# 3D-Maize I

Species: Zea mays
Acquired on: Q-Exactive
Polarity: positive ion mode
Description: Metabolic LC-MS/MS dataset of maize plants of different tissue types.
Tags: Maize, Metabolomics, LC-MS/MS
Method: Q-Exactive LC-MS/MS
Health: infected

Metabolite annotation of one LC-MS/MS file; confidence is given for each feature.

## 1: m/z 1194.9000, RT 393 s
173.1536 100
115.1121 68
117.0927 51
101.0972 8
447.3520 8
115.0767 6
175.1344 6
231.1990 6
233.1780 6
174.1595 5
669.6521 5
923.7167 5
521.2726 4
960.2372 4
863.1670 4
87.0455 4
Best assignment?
No annotation.

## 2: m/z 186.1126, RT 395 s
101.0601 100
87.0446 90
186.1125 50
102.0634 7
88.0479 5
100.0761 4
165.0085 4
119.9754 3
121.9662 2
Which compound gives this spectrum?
Ion formula C9H16NO3+; adduct and structure open.
Fragment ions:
- 186.1125 = C9H16NO3+ precursor
- 101.0601 = C5H9O2+
- 100.0761 = C5H10NO+
- 87.0446 = C4H7O2+

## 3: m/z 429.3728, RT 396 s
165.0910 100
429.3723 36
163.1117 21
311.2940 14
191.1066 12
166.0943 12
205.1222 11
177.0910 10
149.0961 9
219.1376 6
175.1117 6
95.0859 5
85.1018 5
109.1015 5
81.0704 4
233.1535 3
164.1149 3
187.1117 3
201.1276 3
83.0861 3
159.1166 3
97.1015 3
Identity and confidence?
Ion formula C29H49O2+; adduct and structure open.
Fragment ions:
- 429.3723 = C29H49O2+ precursor
- 311.2940 = C20H39O2+
- 219.1376 = C14H19O2+
- 205.1222 = C13H17O2+
- 191.1066 = C12H15O2+
- 177.0910 = C11H13O2+
- 175.1117 = C12H15O+
- 165.0910 = C10H13O2+
- 163.1117 = C11H15O+
- 149.0961 = C10H13O+
- 109.1015 = C8H13+
- 95.0859 = C7H11+
- 85.1018 = C6H13+
- 81.0704 = C6H9+

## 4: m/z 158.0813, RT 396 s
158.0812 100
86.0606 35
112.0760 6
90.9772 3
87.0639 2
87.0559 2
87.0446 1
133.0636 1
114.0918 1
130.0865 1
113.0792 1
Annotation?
Ion formula C7H12NO3+; adduct and structure open.
Fragment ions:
- 158.0812 = C7H12NO3+ precursor
- 112.0760 = C6H10NO+
- 86.0606 = C4H8NO+

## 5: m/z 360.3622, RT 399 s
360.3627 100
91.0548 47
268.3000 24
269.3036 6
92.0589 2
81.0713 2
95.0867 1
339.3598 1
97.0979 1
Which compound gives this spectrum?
[M]+ of C25H46N: Cetalkonium, CCCCCCCCCCCCCCCC[N+](C)(C)Cc1ccccc1, or an isomer much like it.
Fragment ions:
- 360.3627 = C25H46N+ precursor
- 268.3000 = C18H38N+
- 91.0548 = C7H7+
Chance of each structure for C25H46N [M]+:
- Cetalkonium, CCCCCCCCCCCCCCCC[N+](C)(C)Cc1ccccc1: 96%
- other: 4%

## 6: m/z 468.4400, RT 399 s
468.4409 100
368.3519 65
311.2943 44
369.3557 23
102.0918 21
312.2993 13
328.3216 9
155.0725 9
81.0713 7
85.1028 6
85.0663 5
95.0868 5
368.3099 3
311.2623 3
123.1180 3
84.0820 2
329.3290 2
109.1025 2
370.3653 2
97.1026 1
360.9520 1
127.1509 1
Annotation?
Unassigned.

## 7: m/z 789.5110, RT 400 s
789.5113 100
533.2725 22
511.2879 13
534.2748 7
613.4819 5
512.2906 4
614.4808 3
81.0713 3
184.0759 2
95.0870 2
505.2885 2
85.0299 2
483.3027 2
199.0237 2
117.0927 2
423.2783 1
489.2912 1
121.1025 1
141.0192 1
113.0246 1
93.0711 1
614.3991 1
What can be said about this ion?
No annotation.

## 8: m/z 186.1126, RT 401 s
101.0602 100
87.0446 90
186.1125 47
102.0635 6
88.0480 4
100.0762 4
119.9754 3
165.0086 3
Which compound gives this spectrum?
Ion formula C9H16NO3+; adduct and structure open.
Fragment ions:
- 186.1125 = C9H16NO3+ precursor
- 101.0602 = C5H9O2+
- 100.0762 = C5H10NO+
- 87.0446 = C4H7O2+

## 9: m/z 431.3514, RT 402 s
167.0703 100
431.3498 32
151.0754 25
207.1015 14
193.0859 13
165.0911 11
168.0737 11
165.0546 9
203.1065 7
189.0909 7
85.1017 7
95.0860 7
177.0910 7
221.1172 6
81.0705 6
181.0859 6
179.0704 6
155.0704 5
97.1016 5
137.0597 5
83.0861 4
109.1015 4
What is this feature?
Ion formula C28H47O3+; adduct and structure open.
Fragment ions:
- 431.3498 = C28H47O3+ precursor
- 221.1172 = C13H17O3+
- 207.1015 = C12H15O3+
- 203.1065 = C13H15O2+
- 193.0859 = C11H13O3+
- 189.0909 = C12H13O2+
- 181.0859 = C10H13O3+
- 179.0704 = C10H11O3+
- 177.0910 = C11H13O2+
- 167.0703 = C9H11O3+
- 165.0911 = C10H13O2+
- 165.0546 = C9H9O3+
- 155.0704 = C8H11O3+
- 151.0754 = C9H11O2+
- 137.0597 = C8H9O2+
- 109.1015 = C8H13+
- 97.1016 = C7H13+
- 95.0860 = C7H11+
- 85.1017 = C6H13+
- 83.0861 = C6H11+
- 81.0705 = C6H9+

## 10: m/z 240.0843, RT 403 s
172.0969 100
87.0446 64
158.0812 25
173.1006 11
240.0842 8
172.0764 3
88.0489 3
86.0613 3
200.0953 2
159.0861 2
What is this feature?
Ion C9H15NNaO5+, likely [M+Na]+ of C9H15NO5; structure open. This ion alone may not settle the call.
Fragment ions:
- 240.0842 = C9H15NNaO5+ precursor
- 172.0969 = C8H14NO3+
- 158.0812 = C7H12NO3+
- 87.0446 = C4H7O2+

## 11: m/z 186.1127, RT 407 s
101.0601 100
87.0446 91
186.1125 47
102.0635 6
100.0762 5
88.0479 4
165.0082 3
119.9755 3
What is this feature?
Ion formula C9H16NO3+; adduct and structure open.
Fragment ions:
- 186.1125 = C9H16NO3+ precursor
- 101.0601 = C5H9O2+
- 100.0762 = C5H10NO+
- 87.0446 = C4H7O2+

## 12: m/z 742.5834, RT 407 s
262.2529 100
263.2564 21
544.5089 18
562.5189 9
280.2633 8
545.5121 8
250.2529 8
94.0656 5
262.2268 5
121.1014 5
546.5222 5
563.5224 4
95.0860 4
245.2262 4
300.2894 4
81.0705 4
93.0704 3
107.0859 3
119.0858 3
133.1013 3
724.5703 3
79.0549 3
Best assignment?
[M+H]+ of HexCer 36:2;O3, C42H79NO9.
Fragment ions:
- 562.5189 = C36H68NO3+
- 544.5089 = C36H66NO2+
- 280.2633 = C18H34NO+
- 262.2529 = C18H32N+
- 250.2529 = C17H32N+
- 245.2262 = C18H29+
- 121.1014 = C9H13+
- 95.0860 = C7H11+
- 94.0656 = C6H8N+

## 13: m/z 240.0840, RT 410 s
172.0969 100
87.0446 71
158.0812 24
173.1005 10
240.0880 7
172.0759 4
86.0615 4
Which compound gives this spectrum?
Ion C9H15NNaO5+, likely [M+Na]+ of C9H15NO5; structure open. Likely class: Carboxylic acids and derivatives. This ion alone may not settle the call.
Fragment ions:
- 172.0969 = C8H14NO3+
- 158.0812 = C7H12NO3+
- 87.0446 = C4H7O2+

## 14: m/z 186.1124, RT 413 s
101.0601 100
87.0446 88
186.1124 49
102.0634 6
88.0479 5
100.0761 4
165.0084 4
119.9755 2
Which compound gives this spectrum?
Ion formula C9H16NO3+; adduct and structure open.
Fragment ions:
- 186.1124 = C9H16NO3+ precursor
- 101.0601 = C5H9O2+
- 100.0761 = C5H10NO+
- 87.0446 = C4H7O2+

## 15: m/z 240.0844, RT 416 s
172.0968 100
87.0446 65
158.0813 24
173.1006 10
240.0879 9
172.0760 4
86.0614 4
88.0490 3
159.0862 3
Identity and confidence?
Ion C9H15NNaO5+, likely [M+Na]+ of C9H15NO5; structure open. This ion alone may not settle the call.
Fragment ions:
- 172.0968 = C8H14NO3+
- 158.0813 = C7H12NO3+
- 87.0446 = C4H7O2+

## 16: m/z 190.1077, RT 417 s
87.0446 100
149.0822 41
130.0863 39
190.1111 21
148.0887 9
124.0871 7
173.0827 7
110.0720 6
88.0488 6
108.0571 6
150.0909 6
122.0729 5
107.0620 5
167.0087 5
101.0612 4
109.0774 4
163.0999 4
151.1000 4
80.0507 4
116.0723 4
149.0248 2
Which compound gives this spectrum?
Ion formula C8H16NO4+; adduct and structure open.
Fragment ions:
- 130.0863 = C6H12NO2+
- 87.0446 = C4H7O2+

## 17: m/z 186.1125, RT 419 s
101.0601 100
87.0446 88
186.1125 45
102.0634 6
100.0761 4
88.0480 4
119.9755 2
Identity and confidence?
Ion formula C9H16NO3+; adduct and structure open.
Fragment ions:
- 186.1125 = C9H16NO3+ precursor
- 101.0601 = C5H9O2+
- 100.0761 = C5H10NO+
- 87.0446 = C4H7O2+

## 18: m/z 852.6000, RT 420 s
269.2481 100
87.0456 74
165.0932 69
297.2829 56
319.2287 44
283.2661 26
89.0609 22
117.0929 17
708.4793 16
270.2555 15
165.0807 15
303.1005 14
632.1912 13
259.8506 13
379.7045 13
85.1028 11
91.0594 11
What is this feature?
Not annotated.

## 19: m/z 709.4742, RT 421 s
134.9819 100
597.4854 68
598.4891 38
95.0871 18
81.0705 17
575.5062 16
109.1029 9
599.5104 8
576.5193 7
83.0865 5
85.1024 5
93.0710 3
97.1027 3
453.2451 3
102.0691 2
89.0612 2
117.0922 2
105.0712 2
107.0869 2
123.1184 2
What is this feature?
Ion C38H71NaO8P+, likely [M+Na]+ of C38H71O8P; structure open.
Fragment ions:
- 575.5062 = C37H67O4+
- 134.9819 = CH5NaO4P+
- 83.0865 = C6H11+
- 81.0705 = C6H9+
Chance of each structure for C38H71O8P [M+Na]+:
- CCCCCC=CCC=CCCCCCCCC(=O)OC(COC(=O)CCCCCCCCCCCCCCC)COP(=O)(O)OC: 30%
- CCCCCC=CCC=CCCCCCCCC(=O)OCC(COP(=O)(O)OC)OC(=O)CCCCCCCCCCCCCCC (in silico): 5%
- CCCCCCC=CCC=CCCCCCCCC(=O)OC(COC(=O)CCCCCCCCCCCCCC)COP(=O)(O)OC: 4%
- CCCCCC=CCC=CCCCCCCCCCC(=O)OC(COC(=O)CCCCCCCCCCCCC)COP(=O)(O)OC: 3%
- other: 58%

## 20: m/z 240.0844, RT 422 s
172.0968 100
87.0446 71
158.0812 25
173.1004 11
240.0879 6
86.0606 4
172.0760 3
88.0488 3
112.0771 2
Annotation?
Ion C9H15NNaO5+, likely [M+Na]+ of C9H15NO5; structure open. This ion alone may not settle the call.
Fragment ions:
- 172.0968 = C8H14NO3+
- 158.0812 = C7H12NO3+
- 87.0446 = C4H7O2+
- 86.0606 = C4H8NO+

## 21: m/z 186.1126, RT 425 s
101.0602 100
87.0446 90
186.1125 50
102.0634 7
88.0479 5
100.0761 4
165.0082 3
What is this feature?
Ion formula C9H16NO3+; adduct and structure open.
Fragment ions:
- 186.1125 = C9H16NO3+ precursor
- 101.0602 = C5H9O2+
- 100.0761 = C5H10NO+
- 87.0446 = C4H7O2+

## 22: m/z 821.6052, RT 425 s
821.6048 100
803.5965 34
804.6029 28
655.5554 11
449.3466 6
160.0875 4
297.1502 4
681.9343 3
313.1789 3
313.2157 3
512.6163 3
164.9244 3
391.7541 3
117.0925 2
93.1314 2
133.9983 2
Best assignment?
Unassigned.

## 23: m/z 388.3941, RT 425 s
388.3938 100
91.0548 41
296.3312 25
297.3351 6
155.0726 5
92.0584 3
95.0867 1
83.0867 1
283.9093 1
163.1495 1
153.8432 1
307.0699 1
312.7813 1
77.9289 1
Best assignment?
[M]+ of C27H50N: N-Benzyldimethylstearyl ammonium, CCCCCCCCCCCCCCCCCC[N+](C)(C)Cc1ccccc1, or an isomer much like it.
Fragment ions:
- 388.3938 = C27H50N+ precursor
- 296.3312 = C20H42N+
- 91.0548 = C7H7+
Chance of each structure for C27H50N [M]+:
- N-Benzyldimethylstearyl ammonium, CCCCCCCCCCCCCCCCCC[N+](C)(C)Cc1ccccc1: 95%
- other: 5%

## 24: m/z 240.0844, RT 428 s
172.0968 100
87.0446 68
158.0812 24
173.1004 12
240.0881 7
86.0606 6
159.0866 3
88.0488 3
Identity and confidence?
Ion C9H15NNaO5+, likely [M+Na]+ of C9H15NO5; structure open. This ion alone may not settle the call.
Fragment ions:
- 172.0968 = C8H14NO3+
- 158.0812 = C7H12NO3+
- 87.0446 = C4H7O2+
- 86.0606 = C4H8NO+

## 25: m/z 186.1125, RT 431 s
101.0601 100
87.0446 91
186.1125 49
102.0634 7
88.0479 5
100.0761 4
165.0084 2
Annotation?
Ion formula C9H16NO3+; adduct and structure open.
Fragment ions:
- 186.1125 = C9H16NO3+ precursor
- 101.0601 = C5H9O2+
- 87.0446 = C4H7O2+
